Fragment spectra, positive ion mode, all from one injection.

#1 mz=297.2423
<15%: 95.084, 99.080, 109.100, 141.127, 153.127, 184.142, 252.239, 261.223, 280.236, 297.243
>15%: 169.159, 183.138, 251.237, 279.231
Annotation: Composition C18H33O3+; not identified further. Estimated probability 1.00. tR 6.3 min.
Assigned peaks: 99.080: C6H11O+; 109.100: C8H13+; 141.127: C9H17O+; 153.127: C10H17O+; 169.159: C11H21O+; 183.138: C11H19O2+; 251.237: C17H31O+; 279.231: C18H31O2+; 297.243: C18H33O3+ (precursor)

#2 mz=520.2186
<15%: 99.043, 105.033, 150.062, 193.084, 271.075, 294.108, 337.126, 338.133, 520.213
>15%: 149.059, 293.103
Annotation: Ion C26H34NO10+, likely [M+NH4]+ of C26H30O10; structure open. Estimated probability 0.95. tR 5.4 min.
Ranked candidates for C26H30O10 [M+NH4]+: O=C(CCC(=O)OCCOCCOC(=O)c1ccccc1)OCCOCCOC(=O)c1ccccc1 (in silico) (23%); something else (77%)
Assigned peaks: 99.043: C5H7O2+; 105.033: C7H5O+; 149.059: C9H9O2+; 293.103: C15H17O6+; 337.126: C17H21O7+; 520.213: C26H34NO10+ (precursor)

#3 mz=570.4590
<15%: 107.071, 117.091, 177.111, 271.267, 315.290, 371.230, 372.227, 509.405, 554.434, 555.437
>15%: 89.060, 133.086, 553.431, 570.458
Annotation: Ion C29H64NO9+, likely [M+NH4]+ of C29H60O9; structure open. Likely class: Organooxygen compounds. Estimated probability 0.95. tR 6.5 min.
Ranked candidates for C29H60O9 [M+NH4]+: CCCCCCCCCCCCCOCCOCCOCCOCCOCCOCCOCCOCCO (33%); CC(C)CCCCCCCCCCOCCOCCOCCOCCOCCOCCOCCOCCO (7%); something else (60%)
Assigned peaks: 89.060: C4H9O2+; 107.071: C4H11O3+; 117.091: C6H13O2+; 133.086: C6H13O3+; 177.111: C8H17O4+; 509.405: C27H57O8+; 553.431: C29H61O9+; 570.458: C29H64NO9+ (precursor)

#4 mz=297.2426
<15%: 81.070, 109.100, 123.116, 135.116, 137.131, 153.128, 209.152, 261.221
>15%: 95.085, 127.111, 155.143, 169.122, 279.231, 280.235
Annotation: Composition C18H33O3+; not identified further. Estimated probability 1.00. tR 6.2 min.
Assigned peaks: 81.070: C6H9+; 95.085: C7H11+; 123.116: C9H15+; 127.111: C8H15O+; 135.116: C10H15+; 153.128: C10H17O+; 155.143: C10H19O+; 169.122: C10H17O2+; 261.221: C18H29O+; 279.231: C18H31O2+

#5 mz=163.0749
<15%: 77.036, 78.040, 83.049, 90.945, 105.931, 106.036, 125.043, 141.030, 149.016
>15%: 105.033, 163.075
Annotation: Ion C10H11O2+, likely [M+H]+ of C10H10O2; structure open. Estimated probability 0.96. tR 0.5 min.
Ranked candidates for C10H10O2 [M+H]+: Benzoylacetone, CC(=O)CC(=O)c1ccccc1 (44%); [6-(2-methoxyethenyl)cyclohexa-2,4-dien-1-ylidene]methanone, COC=CC1C=CC=CC1=C=O (10%); 3-methyl-2,4-benzodioxepine, CC1OC=c2ccccc2=CO1 (5%); Allyl benzoate, C=CCOC(=O)c1ccccc1 (5%); something else (36%)
Assigned peaks: 83.049: C5H7O+; 105.033: C7H5O+; 163.075: C10H11O2+ (precursor)

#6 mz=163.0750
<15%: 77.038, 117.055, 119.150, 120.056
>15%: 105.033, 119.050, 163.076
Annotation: Composition C10H11O2+; not identified further. Estimated probability 1.00. tR 5.6 min.
Ranked candidates for C10H10O2 [M+H]+: Benzoylacetone, CC(=O)CC(=O)c1ccccc1 (8%); Spiro[bicyclo[4.2.0]octa-1,3,5-triene-7,2'-[1,3]dioxolane], c1ccc2c(c1)CC21OCCO1 (7%); Allyl benzoate, C=CCOC(=O)c1ccccc1 (4%); something else (81%)
Assigned peaks: 77.038: C6H5+; 105.033: C7H5O+; 119.050: C8H7O+; 163.076: C10H11O2+ (precursor)

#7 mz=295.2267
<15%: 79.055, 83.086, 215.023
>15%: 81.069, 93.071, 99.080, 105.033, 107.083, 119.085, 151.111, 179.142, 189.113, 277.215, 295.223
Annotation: Composition C18H31O3+; not identified further. Estimated probability 1.00. tR 4.0 min.
Assigned peaks: 79.055: C6H7+; 81.069: C6H9+; 83.086: C6H11+; 93.071: C7H9+; 99.080: C6H11O+; 105.033: C7H5O+; 119.085: C9H11+; 151.111: C10H15O+; 179.142: C12H19O+; 277.215: C18H29O2+

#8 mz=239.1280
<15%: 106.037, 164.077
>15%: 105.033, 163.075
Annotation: Ion C13H19O4+, likely [M+H]+ of C13H18O4; structure open. Estimated probability 1.00. tR 3.8 min.
Ranked candidates for C13H18O4 [M+H]+: 1-(2-hydroxypropoxy)propan-2-yl benzoate, CC(O)COCC(C)OC(=O)c1ccccc1 (30%); 3-(3-hydroxypropoxy)propyl benzoate, O=C(OCCCOCCCO)c1ccccc1 (12%); 2-(2-hydroxypropoxy)propyl benzoate, CC(O)COC(C)COC(=O)c1ccccc1 (6%); 1-(1-hydroxypropan-2-yloxy)propan-2-yl benzoate, CC(CO)OCC(C)OC(=O)c1ccccc1 (6%); 2-(1-hydroxypropan-2-yloxy)propyl benzoate, CC(CO)OC(C)COC(=O)c1ccccc1 (3%); something else (43%)
Assigned peaks: 105.033: C7H5O+; 163.075: C10H11O2+

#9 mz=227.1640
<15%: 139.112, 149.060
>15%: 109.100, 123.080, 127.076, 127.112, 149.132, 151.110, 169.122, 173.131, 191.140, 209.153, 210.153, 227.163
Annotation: Ion C13H23O3+, likely [M+H]+ of C13H22O3; structure open. Estimated probability 0.92. tR 2.8 min.
Assigned peaks: 109.100: C8H13+; 123.080: C8H11O+; 127.076: C7H11O2+; 127.112: C8H15O+; 139.112: C9H15O+; 149.132: C11H17+; 169.122: C10H17O2+; 209.153: C13H21O2+; 227.163: C13H23O3+ (precursor)

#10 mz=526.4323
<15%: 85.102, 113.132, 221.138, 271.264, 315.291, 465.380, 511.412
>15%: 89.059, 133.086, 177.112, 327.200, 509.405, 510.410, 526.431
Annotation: Ion C27H60NO8+, likely [M+NH4]+ of C27H56O8; structure open. Estimated probability 0.92. tR 6.7 min.
Ranked candidates for C27H56O8 [M+NH4]+: CCCCCCCCCCCCCOCCOCCOCCOCCOCCOCCOCCO (23%); CC(C)CCCCCCCCCCOCCOCCOCCOCCOCCOCCOCCO (16%); something else (61%)
Assigned peaks: 85.102: C6H13+; 113.132: C8H17+; 271.264: C17H35O2+; 327.200: C14H31O8+; 465.380: C25H53O7+; 509.405: C27H57O8+; 526.431: C27H60NO8+ (precursor)

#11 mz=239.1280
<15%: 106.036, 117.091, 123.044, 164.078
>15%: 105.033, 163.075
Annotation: Ion C13H19O4+, likely [M+H]+ of C13H18O4; structure open. Likely class: Benzene and substituted derivatives. Estimated probability 1.00. tR 4.0 min.
Ranked candidates for C13H18O4 [M+H]+: 1-(2-hydroxypropoxy)propan-2-yl benzoate, CC(O)COCC(C)OC(=O)c1ccccc1 (30%); 3-(3-hydroxypropoxy)propyl benzoate, O=C(OCCCOCCCO)c1ccccc1 (12%); 2-(2-hydroxypropoxy)propyl benzoate, CC(O)COC(C)COC(=O)c1ccccc1 (6%); 1-(1-hydroxypropan-2-yloxy)propan-2-yl benzoate, CC(CO)OCC(C)OC(=O)c1ccccc1 (6%); 2-(1-hydroxypropan-2-yloxy)propyl benzoate, CC(CO)OC(C)COC(=O)c1ccccc1 (3%); something else (43%)
Assigned peaks: 105.033: C7H5O+; 117.091: C6H13O2+; 163.075: C10H11O2+

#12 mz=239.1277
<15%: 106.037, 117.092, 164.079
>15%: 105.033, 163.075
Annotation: Ion C13H19O4+, likely [M+H]+ of C13H18O4; structure open. Likely class: Benzene and substituted derivatives. Estimated probability 1.00. tR 4.0 min.
Ranked candidates for C13H18O4 [M+H]+: 1-(2-hydroxypropoxy)propan-2-yl benzoate, CC(O)COCC(C)OC(=O)c1ccccc1 (30%); 3-(3-hydroxypropoxy)propyl benzoate, O=C(OCCCOCCCO)c1ccccc1 (12%); 2-(2-hydroxypropoxy)propyl benzoate, CC(O)COC(C)COC(=O)c1ccccc1 (6%); 1-(1-hydroxypropan-2-yloxy)propan-2-yl benzoate, CC(CO)OCC(C)OC(=O)c1ccccc1 (6%); 2-(1-hydroxypropan-2-yloxy)propyl benzoate, CC(CO)OC(C)COC(=O)c1ccccc1 (3%); something else (43%)
Assigned peaks: 105.033: C7H5O+; 117.092: C6H13O2+; 163.075: C10H11O2+

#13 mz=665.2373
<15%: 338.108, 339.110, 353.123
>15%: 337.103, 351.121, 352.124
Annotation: Formula only (level 4): ion C20H46N2O20P+; adduct uncertain. tR 5.6 min.
Assigned peaks: 351.121: C14H24O8P+

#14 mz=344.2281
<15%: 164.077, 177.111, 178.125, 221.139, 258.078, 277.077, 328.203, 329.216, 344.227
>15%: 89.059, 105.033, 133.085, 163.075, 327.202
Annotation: Best structure, with high confidence: heptaethylene glycol, OCCOCCOCCOCCOCCOCCOCCO (C14H30O8, [M+NH4]+). Likely class: Organooxygen compounds. Estimated probability 0.91. tR 2.1 min.
Ranked candidates for C14H30O8 [M+NH4]+: heptaethylene glycol, OCCOCCOCCOCCOCCOCCOCCO (91%); something else (9%)
Assigned peaks: 89.059: C4H9O2+; 105.033: C7H5O+; 133.085: C6H13O3+; 163.075: C10H11O2+; 177.111: C8H17O4+; 327.202: C14H31O8+; 344.227: C14H34NO8+ (precursor)

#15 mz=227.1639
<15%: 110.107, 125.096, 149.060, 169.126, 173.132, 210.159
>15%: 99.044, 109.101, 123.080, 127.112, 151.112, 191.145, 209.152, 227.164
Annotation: Composition C13H23O3+; not identified further. Estimated probability 1.00. tR 2.8 min.
Assigned peaks: 99.044: C5H7O2+; 109.101: C8H13+; 123.080: C8H11O+; 125.096: C8H13O+; 127.112: C8H15O+; 151.112: C10H15O+; 173.132: C13H17+; 209.152: C13H21O2+; 227.164: C13H23O3+ (precursor)

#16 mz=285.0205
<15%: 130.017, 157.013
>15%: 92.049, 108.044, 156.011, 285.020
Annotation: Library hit: Sulfachloropyridazine; C10H9ClN4O2S; [M+H]+; Nc1ccc(S(=O)(=O)Nc2ccc(Cl)nn2)cc1. Could also be Sulfaclozine (Nc1ccc(S(=O)(=O)Nc2cncc(Cl)n2)cc1). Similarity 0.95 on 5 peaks. tR 2.6 min.
Assigned peaks: 92.049: C6H6N+; 108.044: C6H6NO+; 130.017: C4H5ClN3+; 156.011: C6H6NO2S+; 285.020: C10H10ClN4O2S+ (precursor)

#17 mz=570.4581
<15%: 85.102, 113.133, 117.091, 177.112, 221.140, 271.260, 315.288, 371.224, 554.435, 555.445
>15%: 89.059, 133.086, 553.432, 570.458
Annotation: Ion C29H64NO9+, likely [M+NH4]+ of C29H60O9; structure open. Estimated probability 0.96. tR 6.5 min.
Ranked candidates for C29H60O9 [M+NH4]+: CCCCCCCCCCCCCOCCOCCOCCOCCOCCOCCOCCOCCO (33%); CC(C)CCCCCCCCCCOCCOCCOCCOCCOCCOCCOCCOCCO (7%); something else (60%)
Assigned peaks: 85.102: C6H13+; 89.059: C4H9O2+; 113.133: C8H17+; 117.091: C6H13O2+; 133.086: C6H13O3+; 177.112: C8H17O4+; 553.432: C29H61O9+; 570.458: C29H64NO9+ (precursor)

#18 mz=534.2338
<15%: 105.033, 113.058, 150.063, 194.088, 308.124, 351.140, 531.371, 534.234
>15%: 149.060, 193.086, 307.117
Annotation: Ion C27H36NO10+, likely [M+NH4]+ of C27H32O10; structure open. Likely class: Benzene and substituted derivatives. Estimated probability 0.96. tR 5.6 min.
Ranked candidates for C27H32O10 [M+NH4]+: O=C(CCCC(=O)OCCOCCOC(=O)c1ccccc1)OCCOCCOC(=O)c1ccccc1 (in silico) (20%); something else (80%)
Assigned peaks: 149.060: C9H9O2+; 193.086: C11H13O3+; 307.117: C16H19O6+; 534.234: C27H36NO10+ (precursor)

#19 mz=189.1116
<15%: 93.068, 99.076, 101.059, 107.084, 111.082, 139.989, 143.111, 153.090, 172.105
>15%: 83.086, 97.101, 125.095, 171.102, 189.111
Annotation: C9H16O4, [M+H]+: Azelaic acid or an isomer (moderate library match). C(CCCCCCC(=O)O)C(=O)O. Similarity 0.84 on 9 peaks. tR 3.0 min.
Assigned peaks: 83.086: C6H11+; 97.101: C7H13+; 125.095: C8H13O+; 153.090: C9H13O2+; 171.102: C9H15O3+; 189.111: C9H17O4+ (precursor)

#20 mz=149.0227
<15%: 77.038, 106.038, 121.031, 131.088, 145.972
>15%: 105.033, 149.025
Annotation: Composition C8H5O3+; not identified further. Estimated probability 1.00. tR 4.5 min.
Assigned peaks: 77.038: C6H5+; 105.033: C7H5O+; 149.025: C8H5O3+ (precursor)

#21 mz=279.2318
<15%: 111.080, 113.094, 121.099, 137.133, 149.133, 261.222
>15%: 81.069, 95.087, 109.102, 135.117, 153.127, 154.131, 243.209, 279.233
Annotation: Composition C18H31O2+; not identified further. Estimated probability 1.00. tR 6.3 min.
Assigned peaks: 81.069: C6H9+; 109.102: C8H13+; 111.080: C7H11O+; 135.117: C10H15+; 137.133: C10H17+; 153.127: C10H17O+; 243.209: C18H27+; 261.222: C18H29O+; 279.233: C18H31O2+ (precursor)

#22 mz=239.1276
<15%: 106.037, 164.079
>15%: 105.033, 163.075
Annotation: Ion C13H19O4+, likely [M+H]+ of C13H18O4; structure open. Estimated probability 1.00. tR 3.9 min.
Ranked candidates for C13H18O4 [M+H]+: 1-(2-hydroxypropoxy)propan-2-yl benzoate, CC(O)COCC(C)OC(=O)c1ccccc1 (30%); 3-(3-hydroxypropoxy)propyl benzoate, O=C(OCCCOCCCO)c1ccccc1 (12%); 2-(2-hydroxypropoxy)propyl benzoate, CC(O)COC(C)COC(=O)c1ccccc1 (6%); 1-(1-hydroxypropan-2-yloxy)propan-2-yl benzoate, CC(CO)OCC(C)OC(=O)c1ccccc1 (6%); 2-(1-hydroxypropan-2-yloxy)propyl benzoate, CC(CO)OC(C)COC(=O)c1ccccc1 (3%); something else (43%)
Assigned peaks: 105.033: C7H5O+; 163.075: C10H11O2+

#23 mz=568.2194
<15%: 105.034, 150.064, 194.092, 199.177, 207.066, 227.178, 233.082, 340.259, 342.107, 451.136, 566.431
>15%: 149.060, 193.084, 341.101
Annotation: Ion C30H34NO10+, likely [M+NH4]+ of C30H30O10; structure open. Estimated probability 0.97. tR 5.9 min.
Ranked candidates for C30H30O10 [M+NH4]+: O=C(OCCOCCOC(=O)c1ccccc1C(=O)OCCOCCOC(=O)c1ccccc1)c1ccccc1 (in silico) (15%); O=C(OCCOCCOC(=O)c1ccc(C(=O)OCCOCCOC(=O)c2ccccc2)cc1)c1ccccc1 (in silico) (6%); something else (79%)
Assigned peaks: 105.034: C7H5O+; 149.060: C9H9O2+; 227.178: C17H23+; 341.101: C19H17O6+; 451.136: C25H23O8+

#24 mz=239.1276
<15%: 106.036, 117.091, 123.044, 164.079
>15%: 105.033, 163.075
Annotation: Ion C13H19O4+, likely [M+H]+ of C13H18O4; structure open. Estimated probability 1.00. tR 4.0 min.
Ranked candidates for C13H18O4 [M+H]+: 1-(2-hydroxypropoxy)propan-2-yl benzoate, CC(O)COCC(C)OC(=O)c1ccccc1 (30%); 3-(3-hydroxypropoxy)propyl benzoate, O=C(OCCCOCCCO)c1ccccc1 (12%); 2-(2-hydroxypropoxy)propyl benzoate, CC(O)COC(C)COC(=O)c1ccccc1 (6%); 1-(1-hydroxypropan-2-yloxy)propan-2-yl benzoate, CC(CO)OCC(C)OC(=O)c1ccccc1 (6%); 2-(1-hydroxypropan-2-yloxy)propyl benzoate, CC(CO)OC(C)COC(=O)c1ccccc1 (3%); something else (43%)
Assigned peaks: 105.033: C7H5O+; 117.091: C6H13O2+; 163.075: C10H11O2+

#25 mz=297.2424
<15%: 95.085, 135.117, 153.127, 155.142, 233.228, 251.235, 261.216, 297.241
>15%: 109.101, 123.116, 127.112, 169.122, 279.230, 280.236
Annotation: Composition C18H33O3+; not identified further. Estimated probability 1.00. tR 6.2 min.
Assigned peaks: 95.085: C7H11+; 109.101: C8H13+; 123.116: C9H15+; 127.112: C8H15O+; 135.117: C10H15+; 153.127: C10H17O+; 155.142: C10H19O+; 169.122: C10H17O2+; 251.235: C17H31O+; 279.230: C18H31O2+; 297.241: C18H33O3+ (precursor)

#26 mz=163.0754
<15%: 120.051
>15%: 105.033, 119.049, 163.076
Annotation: Ion C10H11O2+, likely [M+H]+ of C10H10O2; structure open. Estimated probability 0.90. tR 5.6 min.
Ranked candidates for C10H10O2 [M+H]+: 1-methoxy-3-(2-methoxyethynyl)benzene, COC#Cc1cccc(OC)c1 (37%); Allyl benzoate, C=CCOC(=O)c1ccccc1 (9%); Benzoylacetone, CC(=O)CC(=O)c1ccccc1 (8%); something else (46%)
Assigned peaks: 105.033: C7H5O+; 119.049: C8H7O+; 163.076: C10H11O2+ (precursor)

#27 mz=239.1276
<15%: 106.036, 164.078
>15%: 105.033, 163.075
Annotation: Ion C13H19O4+, likely [M+H]+ of C13H18O4; structure open. Likely class: Benzene and substituted derivatives. Estimated probability 1.00. tR 3.9 min.
Ranked candidates for C13H18O4 [M+H]+: 1-(2-hydroxypropoxy)propan-2-yl benzoate, CC(O)COCC(C)OC(=O)c1ccccc1 (30%); 3-(3-hydroxypropoxy)propyl benzoate, O=C(OCCCOCCCO)c1ccccc1 (12%); 2-(2-hydroxypropoxy)propyl benzoate, CC(O)COC(C)COC(=O)c1ccccc1 (6%); 1-(1-hydroxypropan-2-yloxy)propan-2-yl benzoate, CC(CO)OCC(C)OC(=O)c1ccccc1 (6%); 2-(1-hydroxypropan-2-yloxy)propyl benzoate, CC(CO)OC(C)COC(=O)c1ccccc1 (3%); something else (43%)
Assigned peaks: 105.033: C7H5O+; 163.075: C10H11O2+

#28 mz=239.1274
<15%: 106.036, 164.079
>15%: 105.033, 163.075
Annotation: Ion C13H19O4+, likely [M+H]+ of C13H18O4; structure open. Estimated probability 1.00. tR 3.8 min.
Ranked candidates for C13H18O4 [M+H]+: 1-(2-hydroxypropoxy)propan-2-yl benzoate, CC(O)COCC(C)OC(=O)c1ccccc1 (30%); 3-(3-hydroxypropoxy)propyl benzoate, O=C(OCCCOCCCO)c1ccccc1 (12%); 2-(2-hydroxypropoxy)propyl benzoate, CC(O)COC(C)COC(=O)c1ccccc1 (6%); 1-(1-hydroxypropan-2-yloxy)propan-2-yl benzoate, CC(CO)OCC(C)OC(=O)c1ccccc1 (6%); 2-(1-hydroxypropan-2-yloxy)propyl benzoate, CC(CO)OC(C)COC(=O)c1ccccc1 (3%); something else (43%)
Assigned peaks: 105.033: C7H5O+; 163.075: C10H11O2+

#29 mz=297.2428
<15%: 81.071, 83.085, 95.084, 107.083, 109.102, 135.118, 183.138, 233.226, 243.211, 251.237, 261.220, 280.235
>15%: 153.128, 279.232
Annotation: Ion C18H33O3+, likely [M+H]+ of C18H32O3; structure open. Estimated probability 0.84. tR 6.3 min.
Assigned peaks: 83.085: C6H11+; 109.102: C8H13+; 153.128: C10H17O+; 183.138: C11H19O2+; 233.226: C17H29+; 243.211: C18H27+; 251.237: C17H31O+; 261.220: C18H29O+; 279.232: C18H31O2+

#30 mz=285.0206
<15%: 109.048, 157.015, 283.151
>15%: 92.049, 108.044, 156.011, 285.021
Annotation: Best structure, with high confidence: Sulfachloropyridazine, Nc1ccc(S(=O)(=O)Nc2ccc(Cl)nn2)cc1 (C10H9ClN4O2S, [M+H]+). Estimated probability 0.91. tR 2.5 min.
Ranked candidates for C10H9ClN4O2S [M+H]+: Sulfachloropyridazine, Nc1ccc(S(=O)(=O)Nc2ccc(Cl)nn2)cc1 (91%); Sulfaclozine, Nc1ccc(S(=O)(=O)Nc2cncc(Cl)n2)cc1 (4%); something else (5%)
Assigned peaks: 92.049: C6H6N+; 108.044: C6H6NO+; 156.011: C6H6NO2S+; 285.021: C10H10ClN4O2S+ (precursor)

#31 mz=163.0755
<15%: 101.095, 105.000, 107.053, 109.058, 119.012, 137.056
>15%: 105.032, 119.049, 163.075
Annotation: Ion C10H11O2+, likely [M+H]+ of C10H10O2; structure open. Estimated probability 0.91. tR 5.6 min.
Ranked candidates for C10H10O2 [M+H]+: 2,3-dihydrocycloocta[b][1,4]dioxine, C1=CC=C2OCCOC2=CC=C1 (17%); Allyl benzoate, C=CCOC(=O)c1ccccc1 (7%); something else (76%)
Assigned peaks: 119.049: C8H7O+; 163.075: C10H11O2+ (precursor)

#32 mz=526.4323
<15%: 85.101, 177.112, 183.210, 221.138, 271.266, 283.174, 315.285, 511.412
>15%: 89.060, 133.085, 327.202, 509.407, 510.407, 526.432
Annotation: Ion C27H60NO8+, likely [M+NH4]+ of C27H56O8; structure open. Estimated probability 0.92. tR 6.7 min.
Ranked candidates for C27H56O8 [M+NH4]+: CCCCCCCCCCCCCOCCOCCOCCOCCOCCOCCOCCO (23%); CC(C)CCCCCCCCCCOCCOCCOCCOCCOCCOCCOCCO (16%); something else (61%)
Assigned peaks: 85.101: C6H13+; 183.210: C13H27+; 283.174: C12H27O7+; 327.202: C14H31O8+; 509.407: C27H57O8+; 526.432: C27H60NO8+ (precursor)

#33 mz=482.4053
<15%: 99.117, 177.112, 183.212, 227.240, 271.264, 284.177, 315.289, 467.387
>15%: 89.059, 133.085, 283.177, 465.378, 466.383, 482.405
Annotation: Ion C25H56NO7+, likely [M+NH4]+ of C25H52O7; structure open. Estimated probability 0.90. tR 6.7 min.
Ranked candidates for C25H52O7 [M+NH4]+: CCCCCCCCCCCCCOCCOCCOCCOCCOCCOCCO (33%); CC(C)CCCCCCCCCCOCCOCCOCCOCCOCCOCCO (15%); something else (52%)
Assigned peaks: 99.117: C7H15+; 465.378: C25H53O7+; 482.405: C25H56NO7+ (precursor)

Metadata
Species: Homo sapiens
MS platform: maXis
Run details: material: feces
Data set: Danone fermentation study
